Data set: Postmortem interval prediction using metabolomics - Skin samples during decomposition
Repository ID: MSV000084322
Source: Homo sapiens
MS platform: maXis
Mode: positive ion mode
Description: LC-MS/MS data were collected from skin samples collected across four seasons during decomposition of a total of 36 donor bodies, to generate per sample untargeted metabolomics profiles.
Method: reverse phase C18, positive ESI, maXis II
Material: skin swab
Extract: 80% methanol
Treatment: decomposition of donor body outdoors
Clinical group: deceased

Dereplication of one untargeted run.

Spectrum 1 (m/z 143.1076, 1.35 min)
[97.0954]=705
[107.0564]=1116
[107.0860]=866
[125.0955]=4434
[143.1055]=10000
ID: Likely formula C8H14O2 ([M+H]+, ion C8H15O2+). Confidence 0.91.
Structure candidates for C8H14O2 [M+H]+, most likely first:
- 43% gamma-Octanolactone, CCCCC1CCC(=O)O1
- 7% 1-(2-methyloxolan-2-yl)propan-1-one, CCC(=O)C1(C)CCCO1
- 6% 2-ethyl-2-methyloxan-3-one, CCC1(C)OCCCC1=O
- 44% something else
Peaks:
- 107.0860 C8H11+ (loss of 2 H2O)
- 125.0955 C8H13O+ (loss of H2O)
- 143.1055 C8H15O2+ (precursor)

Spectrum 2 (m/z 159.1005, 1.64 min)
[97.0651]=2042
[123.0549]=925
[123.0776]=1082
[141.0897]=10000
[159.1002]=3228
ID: Likely formula C8H14O3 ([M+H]+, ion C8H15O3+). Confidence 0.91.
Structure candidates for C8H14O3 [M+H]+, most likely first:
- 10% 3,4,6,7,8,8a-hexahydro-2H-pyrano[3,2-b]pyran-4a-ol, OC12CCCOC1CCCO2
- 6% 3-Oxooctanoic acid, CCCCCC(=O)CC(=O)O
- 84% something else
Peaks:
- 97.0651 C6H9O+ (loss of C2H6O2)
- 141.0897 C8H13O2+ (loss of H2O)
- 159.1002 C8H15O3+ (precursor)

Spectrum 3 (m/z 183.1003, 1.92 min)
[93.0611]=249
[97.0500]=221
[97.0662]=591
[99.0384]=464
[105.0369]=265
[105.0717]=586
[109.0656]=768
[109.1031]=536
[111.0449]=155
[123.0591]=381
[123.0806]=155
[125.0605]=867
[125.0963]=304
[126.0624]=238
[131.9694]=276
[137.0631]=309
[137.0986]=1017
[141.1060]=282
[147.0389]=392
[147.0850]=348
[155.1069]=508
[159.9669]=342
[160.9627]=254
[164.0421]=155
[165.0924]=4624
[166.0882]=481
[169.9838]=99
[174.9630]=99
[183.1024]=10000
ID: Likely formula C10H14O3 ([M+H]+, ion C10H15O3+). Confidence 0.94.
Peaks:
- 97.0662 C6H9O+ (loss of C4H6O2)
- 105.0717 C8H9+ (loss of C2H6O3)
- 109.0656 C7H9O+ (loss of C3H6O2)
- 125.0605 C7H9O2+ (loss of C3H6O)
- 125.0963 C8H13O+ (loss of C2H2O2)
- 155.1069 C9H15O2+ (loss of CO)
- 165.0924 C10H13O2+ (loss of H2O)
- 183.1024 C10H15O3+ (precursor)

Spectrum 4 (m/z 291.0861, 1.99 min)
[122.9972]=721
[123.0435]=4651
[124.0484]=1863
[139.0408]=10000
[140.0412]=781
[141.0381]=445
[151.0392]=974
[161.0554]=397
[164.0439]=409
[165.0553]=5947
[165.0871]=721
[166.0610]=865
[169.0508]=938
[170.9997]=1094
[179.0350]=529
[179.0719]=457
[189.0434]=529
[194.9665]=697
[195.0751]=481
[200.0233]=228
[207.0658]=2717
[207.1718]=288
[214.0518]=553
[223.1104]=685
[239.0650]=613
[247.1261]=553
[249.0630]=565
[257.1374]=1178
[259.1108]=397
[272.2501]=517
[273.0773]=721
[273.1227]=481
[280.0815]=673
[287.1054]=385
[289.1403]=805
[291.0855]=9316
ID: Likely formula C15H14O6 ([M+H]+, ion C15H15O6+). Class: Flavonoids. Confidence 0.93.
Structure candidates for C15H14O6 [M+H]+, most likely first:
- 28% epicatechin, Oc1cc(O)c2c(c1)OC(c1ccc(O)c(O)c1)C(O)C2
- 7% O=C1C=CC(C2Oc3cc(O)cc(O)c3CC2O)CC1=O
- 65% something else
Peaks:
- 123.0435 C7H7O2+
- 139.0408 C7H7O3+
- 141.0381 C3H9O6+
- 151.0392 C8H7O3+
- 165.0553 C9H9O3+
- 169.0508 C8H9O4+
- 179.0350 C9H7O4+
- 179.0719 C10H11O3+
- 207.0658 C11H11O4+ (loss of C4H4O2)
- 273.0773 C15H13O5+ (loss of H2O)
- 291.0855 C15H15O6+ (precursor)

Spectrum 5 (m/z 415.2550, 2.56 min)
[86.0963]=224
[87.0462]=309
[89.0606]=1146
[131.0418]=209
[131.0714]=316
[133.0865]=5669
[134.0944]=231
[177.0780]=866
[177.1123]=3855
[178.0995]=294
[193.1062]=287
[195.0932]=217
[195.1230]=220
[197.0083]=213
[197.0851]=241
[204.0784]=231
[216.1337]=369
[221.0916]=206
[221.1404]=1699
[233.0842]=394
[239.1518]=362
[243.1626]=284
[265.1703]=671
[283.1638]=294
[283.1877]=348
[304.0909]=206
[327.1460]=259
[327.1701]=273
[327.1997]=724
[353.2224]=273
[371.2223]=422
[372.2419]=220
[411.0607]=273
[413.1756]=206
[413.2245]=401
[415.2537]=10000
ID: [M+H]+ of C18H38O10. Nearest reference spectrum Nonaethylene glycol, OCCOCCOCCOCCOCCOCCOCCOCCOCCO; the fit is partial, so an isomer is as likely. (Organic oxygen compounds > Organooxygen compounds).
Peaks:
- 89.0606 C4H9O2+
- 131.0714 C6H11O3+
- 133.0865 C6H13O3+
- 177.1123 C8H17O4+
- 195.1230 C8H19O5+
- 221.1404 C10H21O5+
- 327.1997 C14H31O8+ (loss of C4H8O2)
- 415.2537 C18H39O10+ (precursor)

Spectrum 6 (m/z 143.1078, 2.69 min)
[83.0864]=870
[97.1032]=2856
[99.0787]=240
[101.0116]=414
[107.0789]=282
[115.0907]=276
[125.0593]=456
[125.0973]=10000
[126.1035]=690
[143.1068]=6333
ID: Likely formula C8H14O2 ([M+H]+, ion C8H15O2+). Class: Lactones. Confidence 0.97.
Structure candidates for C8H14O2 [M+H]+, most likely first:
- 29% CCCC1CCCC(=O)O1
- 12% gamma-Octanolactone, CCCCC1CCC(=O)O1
- 59% something else
Peaks:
- 83.0864 C6H11+ (loss of C2H4O2)
- 125.0973 C8H13O+ (loss of H2O)
- 143.1068 C8H15O2+ (precursor)

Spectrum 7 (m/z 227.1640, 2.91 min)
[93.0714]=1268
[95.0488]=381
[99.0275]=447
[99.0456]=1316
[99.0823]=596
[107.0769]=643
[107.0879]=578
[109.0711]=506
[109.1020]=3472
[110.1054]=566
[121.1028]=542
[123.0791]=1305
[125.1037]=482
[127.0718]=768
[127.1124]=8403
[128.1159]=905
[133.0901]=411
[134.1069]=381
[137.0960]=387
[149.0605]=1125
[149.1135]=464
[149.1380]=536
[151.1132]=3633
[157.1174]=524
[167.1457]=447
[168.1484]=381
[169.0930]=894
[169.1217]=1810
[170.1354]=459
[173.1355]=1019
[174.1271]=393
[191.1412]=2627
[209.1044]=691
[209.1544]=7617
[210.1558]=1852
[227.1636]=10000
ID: Ion formula probably C13H23O3+. Confidence 0.81.
Peaks:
- 93.0714 C7H9+
- 95.0488 C6H7O+
- 99.0456 C5H7O2+
- 99.0823 C6H11O+
- 109.1020 C8H13+
- 121.1028 C9H13+
- 123.0791 C8H11O+
- 127.1124 C8H15O+
- 137.0960 C9H13O+ (loss of C4H10O2)
- 151.1132 C10H15O+ (loss of C3H8O2)
- 169.1217 C10H17O2+ (loss of C3H6O)
- 191.1412 C13H19O+ (loss of 2 H2O)
- 209.1544 C13H21O2+ (loss of H2O)
- 227.1636 C13H23O3+ (precursor)

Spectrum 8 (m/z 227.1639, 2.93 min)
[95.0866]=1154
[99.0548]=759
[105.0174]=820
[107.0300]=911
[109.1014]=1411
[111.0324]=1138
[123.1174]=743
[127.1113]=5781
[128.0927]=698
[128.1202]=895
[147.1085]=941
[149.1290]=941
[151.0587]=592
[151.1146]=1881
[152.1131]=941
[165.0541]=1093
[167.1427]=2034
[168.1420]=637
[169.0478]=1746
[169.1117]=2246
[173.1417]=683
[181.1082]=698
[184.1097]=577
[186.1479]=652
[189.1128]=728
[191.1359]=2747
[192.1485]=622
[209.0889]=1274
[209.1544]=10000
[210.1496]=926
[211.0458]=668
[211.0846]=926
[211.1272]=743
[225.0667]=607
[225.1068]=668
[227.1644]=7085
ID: The ion is C13H23O3+. Confidence 0.96.
Peaks:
- 95.0866 C7H11+
- 109.1014 C8H13+
- 123.1174 C9H15+
- 127.1113 C8H15O+
- 167.1427 C11H19O+ (loss of C2H4O2)
- 209.1544 C13H21O2+ (loss of H2O)
- 227.1644 C13H23O3+ (precursor)

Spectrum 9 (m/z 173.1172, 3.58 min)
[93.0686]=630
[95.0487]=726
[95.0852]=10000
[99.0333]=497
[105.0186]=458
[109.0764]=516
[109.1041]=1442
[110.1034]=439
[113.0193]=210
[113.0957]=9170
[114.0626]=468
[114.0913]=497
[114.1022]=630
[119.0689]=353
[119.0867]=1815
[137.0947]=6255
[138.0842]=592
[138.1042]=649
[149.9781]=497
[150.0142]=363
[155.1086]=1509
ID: Likely formula C9H16O3 ([M+H]+, ion C9H17O3+). Confidence 0.90.
Peaks:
- 93.0686 C7H9+ (loss of C2H8O3)
- 95.0487 C6H7O+ (loss of C3H10O2)
- 95.0852 C7H11+ (loss of C2H6O3)
- 113.0957 C7H13O+ (loss of C2H4O2)
- 119.0867 C9H11+ (loss of 3 H2O)
- 137.0947 C9H13O+ (loss of 2 H2O)
- 155.1086 C9H15O2+ (loss of H2O)

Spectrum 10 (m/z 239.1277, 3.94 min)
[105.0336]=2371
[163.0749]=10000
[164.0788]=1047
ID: Likely formula C13H18O4 ([M+H]+, ion C13H19O4+). Class: Benzene and substituted derivatives. Confidence 1.00.
Structure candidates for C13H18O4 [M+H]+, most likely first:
- 30% 1-(2-hydroxypropoxy)propan-2-yl benzoate, CC(O)COCC(C)OC(=O)c1ccccc1
- 12% 3-(3-hydroxypropoxy)propyl benzoate, O=C(OCCCOCCCO)c1ccccc1
- 6% 2-(2-hydroxypropoxy)propyl benzoate, CC(O)COC(C)COC(=O)c1ccccc1
- 6% 1-(1-hydroxypropan-2-yloxy)propan-2-yl benzoate, CC(CO)OCC(C)OC(=O)c1ccccc1
- 3% 2-(1-hydroxypropan-2-yloxy)propyl benzoate, CC(CO)OC(C)COC(=O)c1ccccc1
- 43% something else
Peaks:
- 105.0336 C7H5O+
- 163.0749 C10H11O2+ (loss of C3H8O2)

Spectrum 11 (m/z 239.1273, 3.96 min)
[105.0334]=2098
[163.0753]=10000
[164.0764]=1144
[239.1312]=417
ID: Likely formula C13H18O4 ([M+H]+, ion C13H19O4+). Class: Benzene and substituted derivatives. Confidence 1.00.
Structure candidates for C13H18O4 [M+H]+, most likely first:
- 30% 1-(2-hydroxypropoxy)propan-2-yl benzoate, CC(O)COCC(C)OC(=O)c1ccccc1
- 12% 3-(3-hydroxypropoxy)propyl benzoate, O=C(OCCCOCCCO)c1ccccc1
- 6% 2-(2-hydroxypropoxy)propyl benzoate, CC(O)COC(C)COC(=O)c1ccccc1
- 6% 1-(1-hydroxypropan-2-yloxy)propan-2-yl benzoate, CC(CO)OCC(C)OC(=O)c1ccccc1
- 3% 2-(1-hydroxypropan-2-yloxy)propyl benzoate, CC(CO)OC(C)COC(=O)c1ccccc1
- 43% something else
Peaks:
- 105.0334 C7H5O+
- 163.0753 C10H11O2+ (loss of C3H8O2)

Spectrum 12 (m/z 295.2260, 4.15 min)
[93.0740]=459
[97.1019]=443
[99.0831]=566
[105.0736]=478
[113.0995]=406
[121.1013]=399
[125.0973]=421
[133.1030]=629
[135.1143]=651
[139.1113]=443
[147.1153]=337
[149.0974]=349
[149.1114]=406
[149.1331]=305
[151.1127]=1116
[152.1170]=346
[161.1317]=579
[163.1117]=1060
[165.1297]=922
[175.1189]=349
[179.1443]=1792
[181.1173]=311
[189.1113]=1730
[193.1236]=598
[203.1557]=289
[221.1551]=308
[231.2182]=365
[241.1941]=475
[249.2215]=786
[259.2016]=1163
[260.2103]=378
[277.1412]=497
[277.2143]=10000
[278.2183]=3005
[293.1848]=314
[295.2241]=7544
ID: Likely formula C18H30O3 ([M+H]+, ion C18H31O3+). Class: Fatty Acyls. Confidence 0.91.
Peaks:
- 97.1019 C7H13+
- 125.0973 C8H13O+
- 133.1030 C10H13+
- 139.1113 C9H15O+
- 151.1127 C10H15O+
- 161.1317 C12H17+
- 163.1117 C11H15O+
- 179.1443 C12H19O+
- 193.1236 C12H17O2+
- 241.1941 C18H25+ (loss of 3 H2O)
- 249.2215 C17H29O+ (loss of CH2O2)
- 277.2143 C18H29O2+ (loss of H2O)
- 295.2241 C18H31O3+ (precursor)

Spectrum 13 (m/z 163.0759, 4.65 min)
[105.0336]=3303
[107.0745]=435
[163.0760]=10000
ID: The ion is C10H11O2+. Confidence 0.99.
Structure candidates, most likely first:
- 10% Benzoylacetone, CC(=O)CC(=O)c1ccccc1 as [M+H]+
- 10% Allyl benzoate, C=CCOC(=O)c1ccccc1 as [M+H]+
- 4% 3-hydroxypropyl benzoate, O=C(OCCCO)c1ccccc1 as [M+H-H2O]+
- 76% something else
Peaks:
- 105.0336 C7H5O+ (loss of C3H6O)
- 163.0760 C10H11O2+ (precursor)

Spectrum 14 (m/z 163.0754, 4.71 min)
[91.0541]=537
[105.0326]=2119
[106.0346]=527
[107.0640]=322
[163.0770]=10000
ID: The ion is C10H11O2+. Possibly formed in the source. Confidence 0.95.
Peaks:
- 91.0541 C7H7+ (loss of C3H4O2)
- 105.0326 C7H5O+ (loss of C3H6O)
- 163.0770 C10H11O2+ (precursor)

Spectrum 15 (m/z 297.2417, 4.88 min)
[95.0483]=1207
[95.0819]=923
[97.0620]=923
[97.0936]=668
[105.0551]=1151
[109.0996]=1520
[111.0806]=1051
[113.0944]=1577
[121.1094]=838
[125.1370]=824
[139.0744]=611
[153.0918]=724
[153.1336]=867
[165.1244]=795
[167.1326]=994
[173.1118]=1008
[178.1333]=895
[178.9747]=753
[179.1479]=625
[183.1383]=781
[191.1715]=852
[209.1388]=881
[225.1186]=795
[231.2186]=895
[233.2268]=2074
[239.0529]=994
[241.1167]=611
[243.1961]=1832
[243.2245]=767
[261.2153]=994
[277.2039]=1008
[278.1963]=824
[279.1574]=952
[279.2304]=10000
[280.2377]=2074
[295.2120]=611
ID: The ion is C18H33O3+. Confidence 0.93.
Peaks:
- 95.0483 C6H7O+
- 105.0551 C4H9O3+
- 109.0996 C8H13+
- 111.0806 C7H11O+
- 113.0944 C7H13O+
- 139.0744 C8H11O2+
- 153.0918 C9H13O2+
- 183.1383 C11H19O2+
- 233.2268 C17H29+ (loss of CH2O2 + H2O)
- 243.1961 C14H27O3+ (loss of C4H6)
- 279.2304 C18H31O2+ (loss of H2O)

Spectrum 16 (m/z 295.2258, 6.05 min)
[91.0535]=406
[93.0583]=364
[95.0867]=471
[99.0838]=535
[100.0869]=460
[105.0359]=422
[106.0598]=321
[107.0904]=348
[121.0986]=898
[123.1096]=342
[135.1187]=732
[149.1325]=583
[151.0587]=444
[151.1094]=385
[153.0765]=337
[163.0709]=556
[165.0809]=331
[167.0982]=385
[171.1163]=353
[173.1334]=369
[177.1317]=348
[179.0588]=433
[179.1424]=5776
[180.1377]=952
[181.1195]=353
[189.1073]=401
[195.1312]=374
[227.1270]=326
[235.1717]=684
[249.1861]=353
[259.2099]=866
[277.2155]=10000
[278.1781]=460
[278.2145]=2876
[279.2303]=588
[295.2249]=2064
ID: Likely formula C18H30O3 ([M+H]+, ion C18H31O3+). Class: Fatty Acyls. Confidence 0.96.
Peaks:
- 91.0535 C7H7+
- 95.0867 C7H11+
- 149.1325 C11H17+
- 179.1424 C12H19O+
- 235.1717 C15H23O2+ (loss of C3H8O)
- 277.2155 C18H29O2+ (loss of H2O)
- 295.2249 C18H31O3+ (precursor)

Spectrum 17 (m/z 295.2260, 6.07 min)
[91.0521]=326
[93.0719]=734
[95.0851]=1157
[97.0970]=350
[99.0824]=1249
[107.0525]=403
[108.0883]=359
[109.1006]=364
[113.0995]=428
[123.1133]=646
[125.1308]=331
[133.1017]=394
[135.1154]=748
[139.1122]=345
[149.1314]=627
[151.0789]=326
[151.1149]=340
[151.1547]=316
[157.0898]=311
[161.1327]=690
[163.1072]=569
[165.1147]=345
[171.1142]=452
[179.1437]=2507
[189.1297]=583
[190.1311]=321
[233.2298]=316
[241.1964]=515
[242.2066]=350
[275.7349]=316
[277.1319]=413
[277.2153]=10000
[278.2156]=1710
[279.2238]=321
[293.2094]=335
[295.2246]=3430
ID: Likely formula C18H30O3 ([M+H]+, ion C18H31O3+). Confidence 0.92.
Peaks:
- 95.0851 C7H11+
- 135.1154 C10H15+
- 149.1314 C11H17+
- 161.1327 C12H17+
- 179.1437 C12H19O+
- 241.1964 C18H25+ (loss of 3 H2O)
- 277.2153 C18H29O2+ (loss of H2O)
- 295.2246 C18H31O3+ (precursor)

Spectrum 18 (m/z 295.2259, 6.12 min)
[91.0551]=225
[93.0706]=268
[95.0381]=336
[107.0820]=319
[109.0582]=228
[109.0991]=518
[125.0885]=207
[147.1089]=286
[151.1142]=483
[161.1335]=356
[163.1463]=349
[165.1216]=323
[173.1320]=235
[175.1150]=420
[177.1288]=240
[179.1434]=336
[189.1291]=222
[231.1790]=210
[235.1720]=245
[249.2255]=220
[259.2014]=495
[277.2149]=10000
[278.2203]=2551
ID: Likely formula C18H30O3 ([M+H]+, ion C18H31O3+). Confidence 0.96.
Peaks:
- 277.2149 C18H29O2+ (loss of H2O)
